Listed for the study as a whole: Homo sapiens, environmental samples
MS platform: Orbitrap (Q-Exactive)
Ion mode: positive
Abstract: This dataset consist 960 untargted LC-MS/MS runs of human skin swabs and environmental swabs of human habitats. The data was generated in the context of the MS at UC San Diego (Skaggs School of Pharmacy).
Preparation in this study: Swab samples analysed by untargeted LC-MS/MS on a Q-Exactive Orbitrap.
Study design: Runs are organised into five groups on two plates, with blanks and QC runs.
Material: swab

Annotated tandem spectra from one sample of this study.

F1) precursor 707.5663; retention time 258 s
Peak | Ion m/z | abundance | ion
1 | 126.0526 | 22 | C4H9NNaO2+
2 | 240.2318 | 11 | C15H30NO+
3 | 241.2352 | 2 | 
4 | 262.2137 | 22 | 
5 | 263.2170 | 4 | 
6 | 299.3054 | 2 | 
7 | 307.2715 | 26 | 
8 | 308.2747 | 5 | 
9 | 365.2771 | 100 | 
10 | 366.2802 | 24 | 
11 | 367.2831 | 2 | 
12 | 707.5637 | 1 | C38H76N4NaO6+ (precursor)
Interpretation: Ion formula C38H76N4NaO6+; adduct and structure open. Class: Carboxylic acids and derivatives.

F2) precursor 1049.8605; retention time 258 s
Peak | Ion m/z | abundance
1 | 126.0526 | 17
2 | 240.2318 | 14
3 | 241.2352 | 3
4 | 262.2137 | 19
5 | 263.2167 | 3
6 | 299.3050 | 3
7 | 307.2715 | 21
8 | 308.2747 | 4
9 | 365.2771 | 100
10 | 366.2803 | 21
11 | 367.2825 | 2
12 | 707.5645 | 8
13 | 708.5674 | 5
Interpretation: No annotation.

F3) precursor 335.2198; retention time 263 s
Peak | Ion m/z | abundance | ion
1 | 81.0705 | 22 | C6H9+
2 | 85.0662 | 18 | 
3 | 93.0704 | 26 | C7H9+
4 | 95.0859 | 20 | C7H11+
5 | 97.1017 | 22 | C7H13+
6 | 107.0858 | 100 | C8H11+
7 | 109.1016 | 18 | C8H13+
8 | 111.0822 | 17 | 
9 | 121.1014 | 29 | C9H13+
10 | 123.0821 | 17 | 
11 | 125.0963 | 45 | C8H13O+
12 | 133.1012 | 17 | C10H13+
13 | 135.0822 | 16 | 
14 | 149.0961 | 29 | C10H13O+
15 | 151.1118 | 16 | C10H15O+
16 | 167.1066 | 90 | C10H15O2+
17 | 189.1145 | 16 | 
18 | 317.2109 | 16 | C20H29O3+ (H2O lost)
Interpretation: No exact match. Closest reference: FA 18:3;O2 ([M+H-H2O]+ 293.2111), shifted by +42.0106 (+C2H2O). That gives C20H31O4+. Treat the relationship as a lead only.

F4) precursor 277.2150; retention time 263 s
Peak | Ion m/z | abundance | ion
1 | 81.0704 | 60 | C6H9+
2 | 91.0547 | 75 | C7H7+
3 | 93.0703 | 66 | C7H9+
4 | 95.0860 | 65 | C7H11+
5 | 99.0444 | 45 | C5H7O2+
6 | 105.0702 | 79 | C8H9+
7 | 107.0857 | 58 | C8H11+
8 | 109.0663 | 48 | 
9 | 109.1015 | 52 | C8H13+
10 | 117.0701 | 54 | C9H9+
11 | 119.0857 | 41 | C9H11+
12 | 121.1014 | 66 | C9H13+
13 | 125.0962 | 100 | C8H13O+
14 | 131.0492 | 63 | C9H7O+
15 | 135.1168 | 49 | C10H15+
16 | 149.0233 | 70 | 
17 | 149.1324 | 59 | C11H17+
18 | 233.1329 | 94 | 
Interpretation: Ion formula C18H29O2+; adduct and structure open.

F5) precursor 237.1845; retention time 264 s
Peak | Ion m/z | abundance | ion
1 | 81.0704 | 29 | C6H9+
2 | 93.0703 | 19 | C7H9+
3 | 95.0859 | 14 | C7H11+
4 | 99.0808 | 17 | C6H11O+
5 | 105.0338 | 25 | C7H5O+
6 | 105.0702 | 17 | C8H9+
7 | 107.0858 | 29 | C8H11+
8 | 109.0650 | 25 | C7H9O+
9 | 109.1014 | 26 | C8H13+
10 | 125.0961 | 14 | C8H13O+
11 | 127.1118 | 82 | C8H15O+
12 | 133.1012 | 45 | C10H13+
13 | 143.1066 | 15 | C8H15O2+ (C7H10 lost)
14 | 145.1011 | 26 | 
15 | 151.1117 | 100 | C10H15O+ (C5H10O lost)
16 | 155.1065 | 28 | C9H15O2+ (C6H10 lost)
17 | 163.0751 | 28 | 
18 | 237.1846 | 23 | C15H25O2+ (precursor)
Interpretation: Ion formula C15H25O2+; adduct and structure open.

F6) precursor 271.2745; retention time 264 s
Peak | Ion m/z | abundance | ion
1 | 76.0762 | 4 | C3H10NO+
2 | 81.0705 | 4 | C6H9+
3 | 83.0861 | 3 | 
4 | 95.0860 | 5 | C7H11+
5 | 109.1014 | 4 | C8H13+
6 | 125.0963 | 3 | 
7 | 127.1117 | 4 | C8H15O+
8 | 133.1011 | 6 | C10H13+
9 | 151.1116 | 6 | 
10 | 161.0960 | 3 | 
11 | 183.1747 | 3 | 
12 | 237.1849 | 6 | 
13 | 240.2319 | 100 | C15H30NO+ (CH5N lost)
14 | 241.2352 | 21 | 
15 | 254.2110 | 4 | 
16 | 254.2474 | 13 | C16H32NO+ (NH3 lost)
17 | 255.2507 | 3 | 
18 | 271.2740 | 36 | C16H35N2O+ (precursor)
Interpretation: Likely formula C16H34N2O ([M+H]+, ion C16H35N2O+).
Possible structures for C16H34N2O [M+H]+ (probability): N-[3-(methylamino)propyl]dodecanamide, CCCCCCCCCCCC(=O)NCCCNC (25%) | not listed (75%)

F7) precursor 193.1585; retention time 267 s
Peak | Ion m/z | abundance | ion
1 | 81.0704 | 8 | C6H9+
2 | 91.0547 | 5 | C7H7+
3 | 93.0703 | 53 | C7H9+
4 | 94.0736 | 4 | 
5 | 95.0859 | 5 | C7H11+ (C6H10O lost)
6 | 105.0702 | 7 | C8H9+ (C5H12O lost)
7 | 107.0858 | 15 | C8H11+ (C5H10O lost)
8 | 119.0857 | 13 | C9H11+ (C4H10O lost)
9 | 133.1012 | 9 | C10H13+ (C3H8O lost)
10 | 135.0441 | 10 | 
11 | 135.0808 | 3 | 
12 | 135.1168 | 100 | C10H15+ (C3H6O lost)
13 | 136.1201 | 12 | 
14 | 147.1168 | 6 | C11H15+ (C2H6O lost)
15 | 159.1168 | 3 | 
16 | 175.1480 | 27 | C13H19+ (H2O lost)
17 | 176.1511 | 5 | 
18 | 193.1586 | 6 | C13H21O+ (precursor)
Interpretation: Ion formula C13H21O+; adduct and structure open.

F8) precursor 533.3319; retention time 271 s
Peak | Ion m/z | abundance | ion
1 | 83.0861 | 66 | C6H11+
2 | 97.1016 | 66 | C7H13+
3 | 104.1073 | 26 | 
4 | 107.0859 | 28 | C8H11+
5 | 111.0807 | 38 | C7H11O+
6 | 125.0962 | 100 | C8H13O+
7 | 129.0911 | 27 | C7H13O2+
8 | 143.1065 | 22 | C8H15O2+
9 | 175.0965 | 44 | C8H15O4+
10 | 184.0733 | 40 | C9H12O4+•
11 | 189.1120 | 72 | C9H17O4+
12 | 217.1431 | 34 | C11H21O4+
13 | 227.1274 | 27 | C12H19O4+
14 | 245.1378 | 36 | C12H21O5+
15 | 355.2112 | 36 | C19H31O6+
16 | 373.2220 | 62 | C19H33O7+
17 | 387.2372 | 44 | C20H35O7+
18 | 515.3219 | 24 | C27H47O9+ (H2O lost)
Interpretation: Level 4: C27H48O10 | [M+H]+.

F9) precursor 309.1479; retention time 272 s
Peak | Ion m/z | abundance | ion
1 | 105.0702 | 16 | C8H9+
2 | 107.0494 | 45 | C7H7O+
3 | 131.0493 | 13 | C9H7O+
4 | 133.0648 | 47 | C9H9O+
5 | 137.0597 | 58 | C8H9O2+
6 | 147.0439 | 19 | C9H7O2+
7 | 147.0804 | 18 | C10H11O+
8 | 161.0596 | 38 | C10H9O2+
9 | 162.0674 | 60 | C10H10O2+•
10 | 163.0747 | 15 | C10H11O2+
11 | 185.0960 | 19 | C13H13O+
12 | 229.0856 | 19 | C14H13O3+ (C6H8 lost)
13 | 235.0751 | 45 | C16H11O2+ (C4H10O lost)
14 | 249.1274 | 12 | C18H17O+ (C2H4O2 lost)
15 | 255.1013 | 18 | C16H15O3+ (C4H6 lost)
16 | 267.1013 | 21 | C17H15O3+ (C3H6 lost)
17 | 277.1218 | 20 | C19H17O2+ (CH4O lost)
18 | 309.1479 | 100 | C20H21O3+ (precursor)
Interpretation: Ion formula C20H21O3+; adduct and structure open.

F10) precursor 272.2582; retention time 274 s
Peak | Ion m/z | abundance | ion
1 | 81.0704 | 1 | 
2 | 85.0653 | 1 | 
3 | 85.1016 | 2 | C6H13+
4 | 88.0761 | 1 | 
5 | 95.0860 | 1 | C7H11+
6 | 97.1016 | 1 | 
7 | 99.0808 | 1 | 
8 | 102.0554 | 1 | 
9 | 104.0710 | 22 | C4H10NO2+
10 | 105.0752 | 1 | 
11 | 106.0863 | 1 | 
12 | 107.0855 | 1 | 
13 | 109.1014 | 1 | 
14 | 199.0962 | 1 | 
15 | 237.1845 | 1 | 
16 | 240.2317 | 1 | 
17 | 256.2631 | 1 | 
18 | 272.2581 | 100 | C16H34NO2+ (precursor)
Interpretation: Ion formula C16H34NO2+; adduct and structure open.

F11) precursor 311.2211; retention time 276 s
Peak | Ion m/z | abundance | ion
1 | 81.0706 | 14 | C6H9+
2 | 93.0703 | 11 | C7H9+
3 | 95.0860 | 15 | C7H11+
4 | 99.0445 | 11 | C5H7O2+
5 | 107.0858 | 12 | C8H11+
6 | 109.1014 | 12 | C8H13+
7 | 125.0962 | 11 | C8H13O+
8 | 127.1118 | 31 | C8H15O+
9 | 153.0546 | 10 | C8H9O3+
10 | 155.1065 | 27 | C9H15O2+
11 | 209.1170 | 100 | C12H17O3+
12 | 210.1205 | 16 | 
13 | 237.1119 | 85 | 
14 | 238.1153 | 16 | 
15 | 255.1226 | 20 | 
16 | 275.2003 | 12 | C18H27O2+ (2 H2O lost)
17 | 293.1790 | 12 | 
18 | 293.2153 | 13 | 
Interpretation: Ion formula C18H31O4+; adduct and structure open.

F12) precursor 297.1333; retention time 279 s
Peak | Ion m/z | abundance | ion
1 | 81.0341 | 2 | 
2 | 81.0704 | 2 | 
3 | 83.0497 | 2 | 
4 | 95.0860 | 2 | 
5 | 99.0809 | 2 | 
6 | 105.0703 | 3 | 
7 | 107.0859 | 3 | 
8 | 109.1017 | 2 | 
9 | 111.0444 | 2 | 
10 | 111.0807 | 2 | 
11 | 121.1013 | 2 | 
12 | 123.0807 | 2 | 
13 | 129.0547 | 2 | 
14 | 133.0649 | 100 | C9H9O+
15 | 134.0682 | 12 | 
16 | 151.0754 | 2 | 
17 | 240.2321 | 2 | 
18 | 297.1314 | 1 | C15H21O6+ (precursor)
Interpretation: Likely formula C15H20O6 ([M+H]+, ion C15H21O6+).

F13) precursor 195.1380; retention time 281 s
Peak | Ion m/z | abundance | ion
1 | 81.0705 | 17 | C6H9+
2 | 89.0602 | 14 | 
3 | 93.0704 | 22 | C7H9+
4 | 95.0860 | 44 | C7H11+
5 | 107.0859 | 24 | C8H11+ (C4H8O2 lost)
6 | 109.1015 | 100 | C8H13+ (C4H6O2 lost)
7 | 111.0807 | 41 | C7H11O+ (C5H8O lost)
8 | 121.1013 | 16 | C9H13+ (C3H6O2 lost)
9 | 123.1170 | 17 | C9H15+ (C3H4O2 lost)
10 | 125.0962 | 31 | C8H13O+ (C4H6O lost)
11 | 133.1011 | 12 | C10H13+ (C2H6O2 lost)
12 | 135.0441 | 13 | 
13 | 135.1168 | 14 | C10H15+ (C2H4O2 lost)
14 | 139.0755 | 32 | C8H11O2+ (C4H8 lost)
15 | 149.1324 | 53 | C11H17+ (CH2O2 lost)
16 | 151.1482 | 18 | C11H19+ (CO2 lost)
17 | 167.1430 | 41 | C11H19O+ (CO lost)
18 | 195.1408 | 29 | 
Interpretation: Ion formula C12H19O2+; adduct and structure open.

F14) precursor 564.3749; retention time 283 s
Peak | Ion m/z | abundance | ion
1 | 83.0861 | 18 | C6H11+
2 | 97.1016 | 59 | C7H13+
3 | 107.0859 | 25 | C8H11+
4 | 125.0962 | 100 | C8H13O+
5 | 126.0997 | 11 | 
6 | 143.1067 | 25 | C8H15O2+
7 | 153.0911 | 11 | C9H13O2+
8 | 171.1015 | 13 | C9H15O3+
9 | 189.1120 | 79 | C9H17O4+
10 | 217.1432 | 18 | C11H21O4+
11 | 227.1276 | 30 | C12H19O4+
12 | 245.1381 | 27 | C12H21O5+
13 | 359.2429 | 37 | C19H35O6+
14 | 369.2269 | 36 | 
15 | 387.2375 | 76 | C20H35O7+
16 | 388.2410 | 21 | 
17 | 511.3261 | 15 | C28H47O8+ (2 H2O + NH3 lost)
18 | 529.3376 | 30 | C28H49O9+ (H2O + NH3 lost)
Interpretation: Likely formula C28H50O10 ([M+NH4]+, ion C28H54NO10+).

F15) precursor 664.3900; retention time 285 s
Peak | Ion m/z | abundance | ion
1 | 83.0862 | 14 | C6H11+
2 | 97.1015 | 26 | C7H13+
3 | 107.0859 | 27 | C8H11+
4 | 109.1016 | 19 | C8H13+
5 | 125.0962 | 55 | C8H13O+
6 | 133.1012 | 29 | C10H13+
7 | 151.1116 | 22 | C10H15O+
8 | 184.0734 | 19 | C9H12O4+•
9 | 189.1120 | 50 | C9H17O4+
10 | 215.1274 | 16 | C11H19O4+
11 | 227.1275 | 100 | C12H19O4+
12 | 228.1313 | 16 | 
13 | 245.1420 | 20 | C15H19NO2+•
14 | 253.1431 | 24 | C14H21O4+
15 | 415.2320 | 24 | C21H35O8+
16 | 423.2375 | 14 | 
17 | 441.2480 | 34 | C23H37O8+
18 | 459.2590 | 25 | C23H39O9+
Interpretation: Likely formula C32H54O13 ([M+NH4]+, ion C32H58NO13+).

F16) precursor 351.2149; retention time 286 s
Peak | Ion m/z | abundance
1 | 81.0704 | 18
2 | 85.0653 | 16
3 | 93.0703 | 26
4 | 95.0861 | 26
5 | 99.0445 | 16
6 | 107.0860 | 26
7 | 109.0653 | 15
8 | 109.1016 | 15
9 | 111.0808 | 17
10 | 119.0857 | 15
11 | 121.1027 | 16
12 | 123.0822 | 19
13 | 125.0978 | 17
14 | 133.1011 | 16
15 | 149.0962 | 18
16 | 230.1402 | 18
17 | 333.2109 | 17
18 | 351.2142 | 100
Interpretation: Unknown.

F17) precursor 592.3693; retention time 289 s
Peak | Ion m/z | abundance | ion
1 | 83.0861 | 15 | C6H11+
2 | 97.1016 | 57 | C7H13+
3 | 107.0858 | 17 | C8H11+
4 | 125.0962 | 91 | C8H13O+
5 | 143.1066 | 13 | C8H15O2+
6 | 153.0909 | 16 | C9H13O2+
7 | 171.1014 | 22 | C9H15O3+
8 | 189.1120 | 100 | C9H17O4+
9 | 227.1275 | 96 | C12H19O4+
10 | 228.1309 | 13 | 
11 | 245.1380 | 28 | C12H21O5+
12 | 369.2268 | 48 | C20H33O6+
13 | 387.2373 | 64 | C20H35O7+
14 | 388.2407 | 17 | 
15 | 397.2217 | 13 | 
16 | 415.2321 | 35 | C21H35O8+
17 | 539.3209 | 28 | C29H47O9+ (2 H2O + NH3 lost)
18 | 557.3316 | 25 | C29H49O10+ (H2O + NH3 lost)
Interpretation: Likely formula C29H50O11 ([M+NH4]+, ion C29H54NO11+).

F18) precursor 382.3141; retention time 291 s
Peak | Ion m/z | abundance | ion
1 | 81.0705 | 7 | C6H9+
2 | 95.0861 | 8 | C7H11+
3 | 99.0448 | 6 | C5H7O2+
4 | 101.0965 | 5 | C6H13O+
5 | 107.0871 | 5 | 
6 | 109.1016 | 24 | C8H13+
7 | 112.0772 | 5 | 
8 | 115.1120 | 43 | C7H15O+
9 | 117.0913 | 28 | C6H13O2+
10 | 173.1182 | 7 | C9H17O3+
11 | 173.1536 | 57 | C10H21O2+
12 | 174.1571 | 7 | 
13 | 175.1336 | 6 | C9H19O3+
14 | 231.1997 | 5 | 
15 | 280.2348 | 5 | 
16 | 280.2633 | 100 | C18H34NO+
17 | 281.2664 | 12 | 
18 | 365.2893 | 17 | C19H41O6+ (NH3 lost)
Interpretation: Ion formula C19H44NO6+; adduct and structure open. Class: Organooxygen compounds.

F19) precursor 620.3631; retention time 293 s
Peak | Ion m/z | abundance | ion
1 | 83.0861 | 8 | C6H11+
2 | 97.1016 | 32 | C7H13+
3 | 107.0859 | 10 | C8H11+
4 | 125.0962 | 52 | C8H13O+
5 | 153.0910 | 18 | C9H13O2+
6 | 171.1014 | 14 | C9H15O3+
7 | 189.1121 | 54 | C9H17O4+
8 | 227.1277 | 100 | C12H19O4+
9 | 228.1310 | 16 | 
10 | 245.1381 | 13 | C12H21O5+
11 | 379.2113 | 8 | 
12 | 397.2219 | 49 | C21H33O7+
13 | 398.2252 | 13 | 
14 | 415.2323 | 58 | C21H35O8+
15 | 416.2357 | 17 | 
16 | 549.3054 | 8 | C30H45O9+ (H9NO3 lost)
17 | 567.3160 | 18 | C30H47O10+ (2 H2O + NH3 lost)
18 | 585.3265 | 16 | C30H49O11+ (H2O + NH3 lost)
Interpretation: Best ion formula, uncertain: C30H54NO12+.

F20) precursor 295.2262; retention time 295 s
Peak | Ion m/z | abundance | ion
1 | 79.0548 | 33 | C6H7+
2 | 81.0704 | 85 | C6H9+
3 | 83.0861 | 37 | C6H11+
4 | 93.0704 | 65 | C7H9+
5 | 95.0860 | 81 | C7H11+
6 | 97.1016 | 39 | C7H13+
7 | 99.0809 | 32 | C6H11O+
8 | 107.0858 | 54 | C8H11+
9 | 109.1015 | 66 | C8H13+
10 | 119.0857 | 32 | C9H11+
11 | 121.1013 | 51 | C9H13+
12 | 125.0962 | 46 | C8H13O+
13 | 133.1012 | 35 | C10H13+
14 | 135.1169 | 39 | C10H15+
15 | 151.1117 | 32 | C10H15O+
16 | 277.2158 | 100 | C18H29O2+ (H2O lost)
17 | 279.2362 | 66 | 
18 | 295.2258 | 55 | C18H31O3+ (precursor)
Interpretation: Ion formula C18H31O3+; adduct and structure open.

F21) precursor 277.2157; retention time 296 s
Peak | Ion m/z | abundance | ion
1 | 79.0549 | 37 | C6H7+
2 | 81.0705 | 100 | C6H9+
3 | 91.0547 | 57 | C7H7+
4 | 93.0704 | 96 | C7H9+
5 | 95.0860 | 95 | C7H11+
6 | 99.0808 | 40 | C6H11O+
7 | 105.0702 | 57 | C8H9+
8 | 107.0858 | 77 | C8H11+
9 | 109.1014 | 61 | C8H13+
10 | 119.0857 | 43 | C9H11+
11 | 121.1013 | 68 | C9H13+
12 | 133.1014 | 46 | C10H13+
13 | 135.1169 | 62 | C10H15+
14 | 145.1014 | 36 | C11H13+
15 | 149.0233 | 85 | 
16 | 149.1327 | 41 | C11H17+
17 | 151.1117 | 41 | C10H15O+
18 | 181.1225 | 69 | 
Interpretation: Level 3: C18H28O2 | [M+H]+ | FA 18:4 or isomer. (fatty acid) Possibly an in-source product of F20.

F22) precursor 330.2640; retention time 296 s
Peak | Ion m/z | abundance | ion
1 | 81.0705 | 100 | C6H9+
2 | 83.0861 | 37 | C6H11+
3 | 93.0704 | 82 | C7H9+
4 | 95.0860 | 72 | C7H11+
5 | 97.1017 | 35 | C7H13+
6 | 107.0859 | 48 | C8H11+
7 | 109.1015 | 81 | C8H13+
8 | 119.0859 | 31 | C9H11+
9 | 121.1013 | 48 | C9H13+
10 | 125.0963 | 31 | C8H13O+
11 | 133.1014 | 32 | C10H13+
12 | 135.1170 | 35 | C10H15+
13 | 139.1116 | 48 | C9H15O+
14 | 147.1168 | 32 | C11H15+
15 | 149.0597 | 31 | C9H9O2+
16 | 173.1194 | 51 | C12H15N+•
17 | 277.2159 | 75 | C18H29O2+ (2 H2O + NH3 lost)
18 | 295.2264 | 39 | C18H31O3+ (H2O + NH3 lost)
Interpretation: Ion formula C18H36NO4+; adduct and structure open.

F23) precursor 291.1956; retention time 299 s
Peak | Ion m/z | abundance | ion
1 | 81.0705 | 30 | C6H9+
2 | 93.0703 | 31 | C7H9+
3 | 95.0860 | 39 | C7H11+
4 | 99.0809 | 32 | C6H11O+
5 | 107.0859 | 39 | C8H11+
6 | 109.0652 | 31 | C7H9O+
7 | 109.1015 | 28 | C8H13+
8 | 123.0806 | 29 | C8H11O+
9 | 127.1119 | 37 | C8H15O+
10 | 133.1014 | 29 | C10H13+
11 | 135.0804 | 32 | C9H11O+
12 | 137.0960 | 28 | C9H13O+
13 | 149.0961 | 27 | C10H13O+
14 | 151.1118 | 40 | C10H15O+
15 | 187.1116 | 41 | C13H15O+
16 | 273.1844 | 33 | C18H25O2+ (H2O lost)
17 | 275.2043 | 30 | 
18 | 291.1954 | 100 | C18H27O3+ (precursor)
Interpretation: Ion formula C18H27O3+; adduct and structure open.

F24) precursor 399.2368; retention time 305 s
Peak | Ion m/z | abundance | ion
1 | 81.0704 | 25 | C6H9+
2 | 83.0860 | 23 | C6H11+
3 | 93.0702 | 18 | C7H9+
4 | 95.0859 | 18 | C7H11+
5 | 97.1016 | 63 | C7H13+
6 | 107.0858 | 26 | C8H11+
7 | 109.1014 | 100 | C8H13+
8 | 111.0808 | 14 | C7H11O+
9 | 119.0857 | 11 | C9H11+
10 | 121.1025 | 10 | 
11 | 125.0962 | 79 | C8H13O+
12 | 155.1067 | 11 | C9H15O2+
13 | 171.1019 | 13 | C9H15O3+
14 | 173.1174 | 20 | C9H17O3+
15 | 189.1120 | 54 | C9H17O4+
16 | 227.1275 | 41 | C12H19O4+
17 | 296.2940 | 26 | 
18 | 399.2375 | 68 | C21H35O7+ (precursor)
Interpretation: Ion formula C21H35O7+; adduct and structure open. Possibly formed in the source.

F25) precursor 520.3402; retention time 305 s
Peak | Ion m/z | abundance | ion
1 | 86.0969 | 16 | C5H12N+
2 | 89.0602 | 3 | 
3 | 95.0860 | 2 | 
4 | 99.0444 | 5 | C5H7O2+
5 | 104.1074 | 64 | C5H14NO+
6 | 105.0338 | 10 | C7H5O+
7 | 105.1107 | 4 | 
8 | 125.0000 | 6 | C2H6O4P+
9 | 149.0597 | 80 | C9H9O2+
10 | 150.0630 | 9 | 
11 | 184.0733 | 100 | C5H15NO4P+
12 | 185.0769 | 7 | 
13 | 193.0858 | 12 | C11H13O3+
14 | 227.2003 | 4 | 
15 | 293.1015 | 3 | 
16 | 337.1276 | 3 | 
17 | 502.3279 | 5 | C26H49NO6P+ (H2O lost)
18 | 520.3396 | 16 | C26H51NO7P+ (precursor)
Interpretation: Level 3: LPC 18:2 | C26H50NO7P | [M+H]+.

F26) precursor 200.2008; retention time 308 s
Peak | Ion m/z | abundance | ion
1 | 81.0704 | 1 | C6H9+
2 | 83.0859 | 1 | C6H11+
3 | 85.1023 | 1 | 
4 | 88.0762 | 13 | C4H10NO+
5 | 89.0802 | 1 | 
6 | 95.0859 | 1 | C7H11+
7 | 97.1015 | 1 | C7H13+
8 | 100.0762 | 1 | C5H10NO+
9 | 102.0917 | 7 | C5H12NO+ (C7H14 lost)
10 | 109.1015 | 1 | C8H13+ (C4H13NO lost)
11 | 116.1073 | 3 | C6H14NO+ (C6H12 lost)
12 | 130.1225 | 1 | C7H16NO+ (C5H10 lost)
13 | 145.1011 | 1 | 
14 | 200.2008 | 100 | C12H26NO+ (precursor)
Interpretation: Ion formula C12H26NO+; adduct and structure open.

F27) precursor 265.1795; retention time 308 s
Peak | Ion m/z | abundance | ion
1 | 81.0704 | 9 | C6H9+
2 | 83.0497 | 17 | C5H7O+
3 | 83.0860 | 10 | C6H11+
4 | 95.0859 | 13 | C7H11+
5 | 99.0808 | 12 | C6H11O+
6 | 107.0858 | 8 | C8H11+
7 | 119.0857 | 14 | C9H11+
8 | 121.1012 | 8 | C9H13+
9 | 123.0442 | 9 | C7H7O2+
10 | 123.0805 | 8 | C8H11O+
11 | 135.0803 | 9 | C9H11O+
12 | 147.0803 | 38 | C10H11O+
13 | 165.0908 | 59 | C10H13O2+
14 | 166.0946 | 8 | 
15 | 195.1014 | 12 | C11H15O3+ (C5H10 lost)
16 | 209.1164 | 8 | C12H17O3+ (C4H8 lost)
17 | 247.1690 | 15 | C16H23O2+ (H2O lost)
18 | 265.1794 | 100 | C16H25O3+ (precursor)
Interpretation: Ion formula C16H25O3+; adduct and structure open.

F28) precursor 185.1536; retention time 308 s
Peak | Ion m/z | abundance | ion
1 | 79.0548 | 19 | C6H7+
2 | 81.0704 | 34 | C6H9+
3 | 83.0497 | 35 | C5H7O+
4 | 83.0860 | 11 | C6H11+
5 | 88.0220 | 13 | 
6 | 93.0703 | 45 | C7H9+ (C4H12O2 lost)
7 | 95.0859 | 32 | C7H11+ (C4H10O2 lost)
8 | 97.0652 | 30 | C6H9O+ (C5H12O lost)
9 | 97.1015 | 48 | C7H13+ (C4H8O2 lost)
10 | 99.0808 | 15 | C6H11O+ (C5H10O lost)
11 | 111.1171 | 11 | C8H15+ (C3H6O2 lost)
12 | 121.1013 | 41 | C9H13+ (C2H8O2 lost)
13 | 123.1169 | 10 | C9H15+ (C2H6O2 lost)
14 | 139.1116 | 86 | C9H15O+ (C2H6O lost)
15 | 140.1149 | 10 | 
16 | 157.1222 | 100 | C9H17O2+ (C2H4 lost)
17 | 158.1255 | 11 | 
18 | 185.1535 | 88 | C11H21O2+ (precursor)
Interpretation: Ion formula C11H21O2+; adduct and structure open.

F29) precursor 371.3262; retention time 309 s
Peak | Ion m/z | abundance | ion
1 | 81.0705 | 2 | 
2 | 85.1017 | 4 | 
3 | 89.0602 | 17 | 
4 | 93.0703 | 3 | 
5 | 95.0859 | 3 | 
6 | 97.1016 | 2 | 
7 | 101.0600 | 3 | 
8 | 107.0705 | 43 | C4H11O3+
9 | 109.1014 | 3 | 
10 | 111.0443 | 3 | 
11 | 125.0960 | 2 | 
12 | 129.0547 | 3 | 
13 | 254.2476 | 6 | C16H32NO+
14 | 268.2632 | 100 | C17H34NO+
15 | 269.2664 | 24 | 
16 | 275.2577 | 12 | C16H35O3+ (C5H8N2 lost)
17 | 343.0808 | 7 | 
18 | 358.1051 | 2 | 
Interpretation: Ion formula C21H43N2O3+; adduct and structure open.
Possible structures for C21H42N2O3 [M+H]+ (probability): Myristamidopropyl betaine, CCCCCCCCCCCCCC(=O)NCCC[N+](C)(C)CC(=O)[O-] (30%) | not listed (70%)
